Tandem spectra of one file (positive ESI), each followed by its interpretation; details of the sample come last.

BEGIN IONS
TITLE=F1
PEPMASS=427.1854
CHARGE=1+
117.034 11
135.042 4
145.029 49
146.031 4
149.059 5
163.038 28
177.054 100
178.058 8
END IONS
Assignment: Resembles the [M+H]+ spectrum of Feruloylputrescine (COc1cc(C=CC(=O)NCCCCN)ccc1O, m/z 265.1547); the precursor differs by +C9H6O3. So [M+H]+ of C23H26N2O6. Most simply a caffeoyl group added, position undetermined. The scaffold is a hypothesis. Retention 4.1 min.
Fragment ions: 145.029 = C9H5O2+; 149.059 = C9H9O2+; 177.054 = C10H9O3+

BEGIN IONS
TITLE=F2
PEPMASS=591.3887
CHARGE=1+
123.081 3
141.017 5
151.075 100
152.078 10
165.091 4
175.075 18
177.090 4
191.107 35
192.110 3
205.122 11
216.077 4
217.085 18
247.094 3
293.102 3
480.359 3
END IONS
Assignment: Composition C34H55O8+; not identified further. Class: Prenol lipids. Estimated probability 0.95. Retention 7.3 min.
Fragment ions: 141.017 = C6H5O4+; 151.075 = C9H11O2+; 175.075 = C11H11O2+; 191.107 = C12H15O2+; 205.122 = C13H17O2+; 217.085 = C13H13O3+

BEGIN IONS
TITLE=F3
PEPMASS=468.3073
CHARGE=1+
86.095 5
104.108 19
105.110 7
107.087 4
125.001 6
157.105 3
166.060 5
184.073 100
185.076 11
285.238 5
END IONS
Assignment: Fragments are those of a lysophosphatidylcholine. Mass fits LPC 14:0, C22H46NO7P, as [M+H]+. Retention 6.1 min.
Fragment ions: 184.073 = C5H15NO4P+

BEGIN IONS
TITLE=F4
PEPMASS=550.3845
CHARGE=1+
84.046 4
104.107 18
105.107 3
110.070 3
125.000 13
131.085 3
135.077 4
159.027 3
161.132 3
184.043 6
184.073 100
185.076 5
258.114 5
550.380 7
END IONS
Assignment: Lipid: LPC 20:1 (C28H56NO7P, [M+H]+). Retention 7.5 min.
Fragment ions: 104.107 = C5H14NO+; 125.000 = C2H6O4P+; 184.073 = C5H15NO4P+; 550.380 = C28H57NO7P+ (precursor)

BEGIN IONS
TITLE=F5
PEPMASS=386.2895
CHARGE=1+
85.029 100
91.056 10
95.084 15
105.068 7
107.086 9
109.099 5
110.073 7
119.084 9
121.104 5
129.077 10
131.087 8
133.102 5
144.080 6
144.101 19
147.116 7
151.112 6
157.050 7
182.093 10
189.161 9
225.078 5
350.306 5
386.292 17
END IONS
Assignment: Fragments are those of a acylcarnitine. Mass fits CAR 14:1;O, C21H39NO5, as [M+H]+. Retention 5.0 min.
Fragment ions: 95.084 = C7H11+; 107.086 = C8H11+; 133.102 = C10H13+; 144.080 = C10H10N+; 144.101 = C7H14NO2+; 147.116 = C11H15+; 151.112 = C10H15O+; 157.050 = C7H9O4+; 386.292 = C21H40NO5+ (precursor)

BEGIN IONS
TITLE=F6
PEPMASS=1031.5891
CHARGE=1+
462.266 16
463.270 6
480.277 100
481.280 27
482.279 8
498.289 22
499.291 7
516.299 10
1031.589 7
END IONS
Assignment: Composition C52H91N2O14S2+; not identified further. Estimated probability 1.00. Retention 4.2 min.
Fragment ions: 462.266 = C26H40NO4S+; 480.277 = C26H42NO5S+; 1031.589 = C52H91N2O14S2+ (precursor)
Chance of each structure for C26H45NO7S [2M+H]+: 30% taurohyocholic acid, CC(CCC(=O)NCCS(=O)(=O)O)C1CCC2C3C(O)C(O)C4CC(O)CCC4(C)C3CCC12C; 70% other

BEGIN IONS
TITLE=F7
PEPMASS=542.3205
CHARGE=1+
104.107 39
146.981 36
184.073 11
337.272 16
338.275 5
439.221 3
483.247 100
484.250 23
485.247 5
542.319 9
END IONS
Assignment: C26H50NNaO7P+; most likely C26H50NO7P as [M+Na]+. No structure assigned. Class: Glycerophospholipids. Estimated probability 0.99. Retention 6.5 min.
Fragment ions: 104.107 = C5H14NO+; 146.981 = C2H5NaO4P+; 337.272 = C21H37O3+; 483.247 = C23H41NaO7P+ loss of C3H9N; 542.319 = C26H50NNaO7P+ (precursor)

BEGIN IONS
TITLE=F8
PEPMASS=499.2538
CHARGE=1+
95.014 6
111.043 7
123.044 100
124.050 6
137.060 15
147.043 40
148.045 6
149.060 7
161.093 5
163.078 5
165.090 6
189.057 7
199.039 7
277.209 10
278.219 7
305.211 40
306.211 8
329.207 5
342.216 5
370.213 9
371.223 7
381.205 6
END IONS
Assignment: C25H39O10+; most likely C25H38O10 as [M+H]+. No structure assigned. Estimated probability 0.90. Retention 5.4 min.
Fragment ions: 111.043 = C6H7O2+; 123.044 = C7H7O2+; 137.060 = C8H9O2+; 147.043 = C9H7O2+; 149.060 = C9H9O2+; 165.090 = C10H13O2+; 199.039 = C12H7O3+; 305.211 = C19H29O3+; 381.205 = C24H29O4+

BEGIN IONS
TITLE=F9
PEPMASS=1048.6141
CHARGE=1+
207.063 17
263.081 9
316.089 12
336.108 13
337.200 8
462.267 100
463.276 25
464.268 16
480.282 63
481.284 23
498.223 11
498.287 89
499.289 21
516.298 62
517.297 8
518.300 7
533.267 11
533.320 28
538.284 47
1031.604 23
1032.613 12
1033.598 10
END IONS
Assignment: Composition C52H94N3O14S2+; not identified further. This ion alone may not settle the call. Estimated probability 0.93. Retention 4.6 min.
Fragment ions: 207.063 = C9H9N3O3+•; 263.081 = C16H11N2O2+; 316.089 = C19H14N3S+; 463.276 = C29H39N2OS+; 498.287 = C26H44NO6S+

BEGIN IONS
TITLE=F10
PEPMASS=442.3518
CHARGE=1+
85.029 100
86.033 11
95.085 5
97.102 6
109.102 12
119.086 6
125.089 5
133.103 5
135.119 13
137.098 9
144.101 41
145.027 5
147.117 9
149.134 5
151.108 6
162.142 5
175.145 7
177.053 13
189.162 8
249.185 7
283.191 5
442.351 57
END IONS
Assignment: Lipid: CAR 18:1;O (C25H47NO5, [M+H]+). Retention 6.1 min.
Fragment ions: 85.029 = C4H5O2+; 95.085 = C7H11+; 119.086 = C9H11+; 144.101 = C7H14NO2+; 145.027 = C9H5O2+; 147.117 = C11H15+; 442.351 = C25H48NO5+ (precursor)

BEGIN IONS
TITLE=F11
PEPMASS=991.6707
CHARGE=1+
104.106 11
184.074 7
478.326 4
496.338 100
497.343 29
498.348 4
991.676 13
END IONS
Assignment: Composition C48H101N2O14P2+; not identified further. Estimated probability 0.98. Retention 6.7 min.
Fragment ions: 496.338 = C24H51NO7P+; 991.676 = C48H101N2O14P2+ (precursor)

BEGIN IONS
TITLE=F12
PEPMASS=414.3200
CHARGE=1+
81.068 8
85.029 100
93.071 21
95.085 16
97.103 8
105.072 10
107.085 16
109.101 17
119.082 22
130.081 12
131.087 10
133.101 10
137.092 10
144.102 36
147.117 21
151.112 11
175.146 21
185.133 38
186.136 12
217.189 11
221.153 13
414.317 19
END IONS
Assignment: [M+H]+ of CAR 16:1;O, C23H43NO5 (rule-based lipid annotation). Retention 5.5 min.
Fragment ions: 85.029 = C4H5O2+; 95.085 = C7H11+; 107.085 = C8H11+; 109.101 = C8H13+; 133.101 = C10H13+; 144.102 = C7H14NO2+; 147.117 = C11H15+; 151.112 = C10H15O+; 185.133 = C14H17+; 221.153 = C14H21O2+; 414.317 = C23H44NO5+ (precursor)

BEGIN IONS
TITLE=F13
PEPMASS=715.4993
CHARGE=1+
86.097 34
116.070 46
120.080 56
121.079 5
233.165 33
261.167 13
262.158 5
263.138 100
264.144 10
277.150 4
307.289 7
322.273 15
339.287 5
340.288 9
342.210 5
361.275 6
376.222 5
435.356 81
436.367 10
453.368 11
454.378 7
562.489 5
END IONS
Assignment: C40H67N4O7+; most likely C40H66N4O7 as [M+H]+. No structure assigned. Class: Polypeptides. Estimated probability 0.94. Retention 8.2 min.
Fragment ions: 86.097 = C5H12N+; 116.070 = C5H10NO2+; 120.080 = C8H10N+; 233.165 = C14H21N2O+; 262.158 = C19H20N+; 263.138 = C14H19N2O3+; 277.150 = C10H21N4O5+; 322.273 = C20H36NO2+; 376.222 = C20H30N3O4+; 435.356 = C26H47N2O3+; 436.367 = C29H46N3+; 453.368 = C26H49N2O4+; 454.378 = C29H48N3O+

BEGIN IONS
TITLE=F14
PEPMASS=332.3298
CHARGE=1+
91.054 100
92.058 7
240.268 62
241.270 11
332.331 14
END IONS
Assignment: [M]+ of C23H42N: Benzyl-dimethyl-tetradecylammonium, CCCCCCCCCCCCCC[N+](C)(C)Cc1ccccc1, or an isomer much like it. Estimated probability 0.96. Retention 8.8 min.
Fragment ions: 91.054 = C7H7+; 240.268 = C16H34N+ loss of C7H8; 332.331 = C23H42N+ (precursor)
Chance of each structure for C23H42N [M]+: 96% Benzyl-dimethyl-tetradecylammonium, CCCCCCCCCCCCCC[N+](C)(C)Cc1ccccc1; 4% other

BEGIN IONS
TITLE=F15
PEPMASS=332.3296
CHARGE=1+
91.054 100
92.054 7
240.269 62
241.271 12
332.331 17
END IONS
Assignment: [M]+ of C23H42N: Benzyl-dimethyl-tetradecylammonium, CCCCCCCCCCCCCC[N+](C)(C)Cc1ccccc1, or an isomer much like it. Class: Benzene and substituted derivatives. Estimated probability 0.96. Retention 9.5 min.
Fragment ions: 91.054 = C7H7+; 240.269 = C16H34N+ loss of C7H8; 332.331 = C23H42N+ (precursor)
Chance of each structure for C23H42N [M]+: 96% Benzyl-dimethyl-tetradecylammonium, CCCCCCCCCCCCCC[N+](C)(C)Cc1ccccc1; 4% other

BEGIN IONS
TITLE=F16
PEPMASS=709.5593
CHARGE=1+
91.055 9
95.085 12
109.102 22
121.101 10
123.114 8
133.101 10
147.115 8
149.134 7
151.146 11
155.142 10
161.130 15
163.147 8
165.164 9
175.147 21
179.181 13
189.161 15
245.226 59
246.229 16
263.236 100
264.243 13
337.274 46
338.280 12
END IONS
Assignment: Composition C42H77O8+; not identified further. Estimated probability 1.00. Retention 7.8 min.
Fragment ions: 95.085 = C7H11+; 109.102 = C8H13+; 121.101 = C9H13+; 133.101 = C10H13+; 163.147 = C12H19+; 165.164 = C12H21+; 175.147 = C13H19+; 245.226 = C18H29+; 263.236 = C18H31O+; 337.274 = C21H37O3+

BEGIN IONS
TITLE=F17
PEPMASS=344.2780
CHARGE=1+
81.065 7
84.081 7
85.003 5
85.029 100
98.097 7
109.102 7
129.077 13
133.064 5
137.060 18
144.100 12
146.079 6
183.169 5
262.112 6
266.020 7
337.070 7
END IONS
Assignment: Composition C19H38NO4+; not identified further. Class: Fatty Acyls. Estimated probability 0.91. Retention 6.3 min.
Fragment ions: 84.081 = C5H10N+; 85.029 = C4H5O2+; 98.097 = C6H12N+; 133.064 = C9H9O+; 137.060 = C8H9O2+

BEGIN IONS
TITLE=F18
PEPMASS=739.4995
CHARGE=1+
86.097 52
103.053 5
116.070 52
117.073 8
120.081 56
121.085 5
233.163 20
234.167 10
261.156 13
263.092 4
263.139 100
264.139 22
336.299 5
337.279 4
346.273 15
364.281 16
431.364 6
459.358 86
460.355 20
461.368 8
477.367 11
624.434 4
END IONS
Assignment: C42H67N4O7+; most likely C42H66N4O7 as [M+H]+. No structure assigned. Class: Carboxylic acids and derivatives. Estimated probability 0.98. Retention 7.9 min.
Fragment ions: 86.097 = C5H12N+; 116.070 = C5H10NO2+; 120.081 = C8H10N+; 263.139 = C14H19N2O3+; 264.139 = C18H18NO+; 336.299 = C20H38N3O+; 346.273 = C22H36NO2+; 364.281 = C17H38N3O5+; 431.364 = C27H47N2O2+; 459.358 = C28H47N2O3+; 461.368 = C23H49N4O5+; 477.367 = C28H49N2O4+; 624.434 = C37H58N3O5+

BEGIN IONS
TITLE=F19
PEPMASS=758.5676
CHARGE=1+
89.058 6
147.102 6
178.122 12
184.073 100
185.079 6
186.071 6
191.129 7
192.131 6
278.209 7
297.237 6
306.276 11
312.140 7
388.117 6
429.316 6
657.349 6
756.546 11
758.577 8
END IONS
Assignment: [M+H]+ of PC 34:2, C42H80NO8P (rule-based lipid annotation). Sum composition; the individual chains are not resolved. Retention 9.9 min.
Fragment ions: 147.102 = C7H15O3+; 178.122 = C11H16NO+; 184.073 = C5H15NO4P+; 758.577 = C42H81NO8P+ (precursor)

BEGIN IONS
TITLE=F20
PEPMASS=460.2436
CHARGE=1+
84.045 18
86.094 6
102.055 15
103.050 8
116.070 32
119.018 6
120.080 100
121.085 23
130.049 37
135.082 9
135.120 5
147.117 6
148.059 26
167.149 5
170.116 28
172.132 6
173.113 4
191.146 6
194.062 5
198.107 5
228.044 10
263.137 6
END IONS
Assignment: C24H34N3O6+; most likely C24H33N3O6 as [M+H]+. No structure assigned. Estimated probability 0.90. Retention 4.5 min.
Fragment ions: 84.045 = C4H6NO+; 102.055 = C4H8NO2+; 103.050 = C3H7N2O2+; 116.070 = C5H10NO2+; 120.080 = C8H10N+; 130.049 = C5H8NO3+; 147.117 = C11H15+; 148.059 = C5H10NO4+; 172.132 = C9H18NO2+; 198.107 = C5H16N3O5+

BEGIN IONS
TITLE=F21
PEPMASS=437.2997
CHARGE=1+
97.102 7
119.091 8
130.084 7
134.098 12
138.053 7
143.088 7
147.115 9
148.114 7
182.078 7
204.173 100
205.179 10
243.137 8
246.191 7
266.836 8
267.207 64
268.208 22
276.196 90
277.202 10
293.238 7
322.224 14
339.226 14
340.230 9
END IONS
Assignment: Composition C24H41N2O5+; not identified further. Estimated probability 0.93. Retention 5.6 min.
Fragment ions: 97.102 = C7H13+; 204.173 = C14H22N+; 267.207 = C15H27N2O2+; 276.196 = C17H26NO2+; 322.224 = C18H30N2O3+•

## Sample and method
Species: Mus musculus
Instrument: maXis
Preparation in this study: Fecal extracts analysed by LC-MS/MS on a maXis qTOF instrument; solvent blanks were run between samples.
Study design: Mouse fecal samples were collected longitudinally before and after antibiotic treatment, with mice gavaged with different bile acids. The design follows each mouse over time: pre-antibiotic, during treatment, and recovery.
Method: maXis qTOF, LC-MS/MS
Material: feces
Treatment: antibiotics (ampicillin, vancomycin, neomycin, metronidazole) and bile acid gavage
Time: 48 hours
Project: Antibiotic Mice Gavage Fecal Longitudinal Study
